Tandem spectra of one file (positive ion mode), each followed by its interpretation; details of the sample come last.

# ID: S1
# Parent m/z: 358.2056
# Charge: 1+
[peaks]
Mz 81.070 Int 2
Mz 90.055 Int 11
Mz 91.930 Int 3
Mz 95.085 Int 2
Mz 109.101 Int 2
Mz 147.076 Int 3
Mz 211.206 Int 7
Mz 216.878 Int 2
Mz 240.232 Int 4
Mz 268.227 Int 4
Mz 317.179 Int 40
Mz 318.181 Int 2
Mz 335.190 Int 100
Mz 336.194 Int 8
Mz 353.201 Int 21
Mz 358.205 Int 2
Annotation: Unknown. Retention time: 6.3 min.

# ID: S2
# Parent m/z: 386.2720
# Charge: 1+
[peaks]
Mz 56.050 Int 29 (C3H6N+)
Mz 61.011 Int 3 (C2H5S+)
Mz 62.965 Int 3
Mz 69.070 Int 5 (C5H9+)
Mz 81.070 Int 6 (C6H9+)
Mz 91.870 Int 4
Mz 91.928 Int 3
Mz 102.055 Int 5 (C4H8NO2+)
Mz 104.053 Int 86 (C4H10NS+)
Mz 120.066 Int 4
Mz 133.032 Int 42 (C5H9O2S+)
Mz 150.058 Int 100 (C5H12NO2S+)
Mz 336.996 Int 5
Mz 338.269 Int 14 (C20H36NO3+)
Annotation: Level 3: related to the [M+H]+ ion of a known compound, CCCCCCCCCCCCCCC(=O)NC(CCSC)C(=O)O, with +C (+12.0000 Da). Likely C21H39NO3S, observed as [M+H]+. Retention time: 7.3 min.

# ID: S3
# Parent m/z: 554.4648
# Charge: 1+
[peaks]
Mz 57.070 Int 6 (C4H9+)
Mz 89.060 Int 100
Mz 133.086 Int 73
Mz 177.112 Int 27
Mz 327.202 Int 38 (C14H31O8+)
Mz 403.119 Int 7
Mz 540.988 Int 9
Annotation: C29H64NO8+; most likely C29H60O8 as [M+NH4]+. No structure assigned. Retention time: 7.3 min.
Structure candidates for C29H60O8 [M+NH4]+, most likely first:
CCCCCCCCCCCCCCCOCCOCCOCCOCCOCCOCCOCCO (0.24)
CCCCCCCCCCCCCC(C)OCCOCCOCCOCCOCCOCCOCCO (in silico) (0.06)
other (0.70)

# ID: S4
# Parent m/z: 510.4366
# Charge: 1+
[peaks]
Mz 89.060 Int 100
Mz 133.086 Int 98
Mz 162.815 Int 6
Mz 177.113 Int 33
Mz 177.979 Int 6
Mz 179.893 Int 6
Mz 179.909 Int 8
Mz 200.952 Int 7
Mz 239.227 Int 6
Mz 269.754 Int 6
Mz 283.174 Int 83 (C12H27O7+)
Mz 400.724 Int 7
Annotation: C27H60NO7+; most likely C27H56O7 as [M+NH4]+. No structure assigned. Retention time: 7.3 min.
Structure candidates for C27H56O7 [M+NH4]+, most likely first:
CCCCCCCCCCCCCCCOCCOCCOCCOCCOCCOCCO (0.36)
CCCCCCCCCCCCCC(C)OCCOCCOCCOCCOCCOCCO (in silico) (0.07)
other (0.57)

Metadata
Sample origin: Mus musculus
Instrument: Q Exactive
Run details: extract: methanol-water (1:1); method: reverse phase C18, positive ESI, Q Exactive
Title: ABX 3D Mouse Plates 1-16
Accession: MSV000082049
